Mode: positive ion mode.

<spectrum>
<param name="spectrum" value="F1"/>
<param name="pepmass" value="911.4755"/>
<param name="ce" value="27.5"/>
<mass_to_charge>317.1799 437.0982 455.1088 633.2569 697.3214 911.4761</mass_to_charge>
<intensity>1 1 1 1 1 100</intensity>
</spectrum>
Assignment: No confident match or formula.

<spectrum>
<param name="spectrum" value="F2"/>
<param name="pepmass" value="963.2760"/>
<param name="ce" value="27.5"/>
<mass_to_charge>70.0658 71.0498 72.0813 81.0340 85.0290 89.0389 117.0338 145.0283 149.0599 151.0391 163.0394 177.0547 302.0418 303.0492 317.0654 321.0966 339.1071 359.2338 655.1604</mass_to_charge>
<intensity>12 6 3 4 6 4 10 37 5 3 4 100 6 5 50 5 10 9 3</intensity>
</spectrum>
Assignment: No annotation.

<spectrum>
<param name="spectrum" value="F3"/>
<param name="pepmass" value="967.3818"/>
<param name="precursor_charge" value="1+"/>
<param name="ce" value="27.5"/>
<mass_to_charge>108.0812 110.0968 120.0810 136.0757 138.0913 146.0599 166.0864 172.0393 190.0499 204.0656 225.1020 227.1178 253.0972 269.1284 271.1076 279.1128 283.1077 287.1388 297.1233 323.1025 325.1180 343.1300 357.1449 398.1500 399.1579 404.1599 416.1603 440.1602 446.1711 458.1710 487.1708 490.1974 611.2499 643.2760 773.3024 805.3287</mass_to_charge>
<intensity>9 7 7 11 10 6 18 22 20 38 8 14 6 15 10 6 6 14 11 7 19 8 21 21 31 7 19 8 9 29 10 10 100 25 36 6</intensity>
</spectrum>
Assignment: C47H59N4O18+; most likely C47H58N4O18 as [M+H]+. No structure assigned. Class: Tetrapyrroles and derivatives.
Peaks: 490.1974 = C27H28N3O6+; 458.1710 = C26H24N3O5+; 446.1711 = C25H24N3O5+; 416.1603 = C24H22N3O4+; 404.1599 = C23H22N3O4+; 399.1579 = C24H21N3O3+•; 398.1500 = C24H20N3O3+; 357.1449 = C19H21N2O5+; 343.1300 = C18H19N2O5+; 325.1180 = C18H17N2O4+; 323.1025 = C18H15N2O4+; 297.1233 = C17H17N2O3+; 287.1388 = C16H19N2O3+; 283.1077 = C16H15N2O3+; 279.1128 = C17H15N2O2+; 271.1076 = C15H15N2O3+; 269.1284 = C16H17N2O2+; 253.0972 = C15H13N2O2+; 227.1178 = C14H15N2O+; 225.1020 = C14H13N2O+; 204.0656 = C11H10NO3+; 190.0499 = C10H8NO3+; 172.0393 = C10H6NO2+; 166.0864 = C9H12NO2+; 146.0599 = C9H8NO+; 138.0913 = C8H12NO+; 136.0757 = C8H10NO+; 120.0810 = C8H10N+; 110.0968 = C7H12N+; 108.0812 = C7H10N+

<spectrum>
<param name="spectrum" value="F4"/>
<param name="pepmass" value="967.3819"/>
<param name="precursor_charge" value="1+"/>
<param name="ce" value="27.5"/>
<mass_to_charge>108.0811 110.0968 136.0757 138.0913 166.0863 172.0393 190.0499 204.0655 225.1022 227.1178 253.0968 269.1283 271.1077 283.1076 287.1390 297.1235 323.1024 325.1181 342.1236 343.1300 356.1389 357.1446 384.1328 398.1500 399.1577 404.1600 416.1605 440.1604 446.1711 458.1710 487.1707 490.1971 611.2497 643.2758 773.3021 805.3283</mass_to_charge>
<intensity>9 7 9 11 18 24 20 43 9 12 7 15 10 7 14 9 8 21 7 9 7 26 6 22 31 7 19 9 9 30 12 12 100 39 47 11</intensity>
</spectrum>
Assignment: C47H59N4O18+; most likely C47H58N4O18 as [M+H]+. No structure assigned. Class: Tetrapyrroles and derivatives.
Peaks: 490.1971 = C27H28N3O6+; 458.1710 = C26H24N3O5+; 446.1711 = C25H24N3O5+; 416.1605 = C24H22N3O4+; 404.1600 = C23H22N3O4+; 399.1577 = C24H21N3O3+•; 398.1500 = C24H20N3O3+; 357.1446 = C19H21N2O5+; 356.1389 = C22H18N3O2+; 343.1300 = C18H19N2O5+; 342.1236 = C21H16N3O2+; 325.1181 = C18H17N2O4+; 323.1024 = C18H15N2O4+; 297.1235 = C17H17N2O3+; 287.1390 = C16H19N2O3+; 283.1076 = C16H15N2O3+; 271.1077 = C15H15N2O3+; 269.1283 = C16H17N2O2+; 253.0968 = C15H13N2O2+; 227.1178 = C14H15N2O+; 225.1022 = C14H13N2O+; 204.0655 = C11H10NO3+; 190.0499 = C10H8NO3+; 172.0393 = C10H6NO2+; 166.0863 = C9H12NO2+; 138.0913 = C8H12NO+; 136.0757 = C8H10NO+; 110.0968 = C7H12N+; 108.0811 = C7H10N+

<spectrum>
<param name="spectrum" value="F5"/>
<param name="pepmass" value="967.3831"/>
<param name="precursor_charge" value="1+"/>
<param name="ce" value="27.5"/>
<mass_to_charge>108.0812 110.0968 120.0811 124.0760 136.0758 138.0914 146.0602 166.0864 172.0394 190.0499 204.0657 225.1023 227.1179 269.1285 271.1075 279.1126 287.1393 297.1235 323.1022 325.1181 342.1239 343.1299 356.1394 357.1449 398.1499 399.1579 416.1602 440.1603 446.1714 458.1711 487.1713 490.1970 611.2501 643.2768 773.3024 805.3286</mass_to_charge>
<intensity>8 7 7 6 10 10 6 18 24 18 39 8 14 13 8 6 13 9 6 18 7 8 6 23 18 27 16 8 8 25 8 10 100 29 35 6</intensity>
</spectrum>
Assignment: C47H59N4O18+; most likely C47H58N4O18 as [M+H]+. No structure assigned. Class: Tetrapyrroles and derivatives.
Peaks: 643.2768 = C35H39N4O8+; 490.1970 = C27H28N3O6+; 487.1713 = C24H27N2O9+; 458.1711 = C26H24N3O5+; 446.1714 = C25H24N3O5+; 416.1602 = C24H22N3O4+; 399.1579 = C24H21N3O3+•; 398.1499 = C24H20N3O3+; 357.1449 = C19H21N2O5+; 356.1394 = C22H18N3O2+; 343.1299 = C18H19N2O5+; 342.1239 = C21H16N3O2+; 325.1181 = C18H17N2O4+; 323.1022 = C18H15N2O4+; 297.1235 = C17H17N2O3+; 287.1393 = C16H19N2O3+; 279.1126 = C17H15N2O2+; 271.1075 = C15H15N2O3+; 269.1285 = C16H17N2O2+; 227.1179 = C14H15N2O+; 225.1023 = C14H13N2O+; 204.0657 = C11H10NO3+; 190.0499 = C10H8NO3+; 172.0394 = C10H6NO2+; 166.0864 = C9H12NO2+; 146.0602 = C9H8NO+; 138.0914 = C8H12NO+; 136.0758 = C8H10NO+; 124.0760 = C7H10NO+; 120.0811 = C8H10N+; 110.0968 = C7H12N+; 108.0812 = C7H10N+

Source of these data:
Source given for the study: Hemerocallis fulva
Mass spectrometer: Q Exactive
Dataset: Reference metabolome of Hemerocallis fulva, several tissues, redundant spectra removed
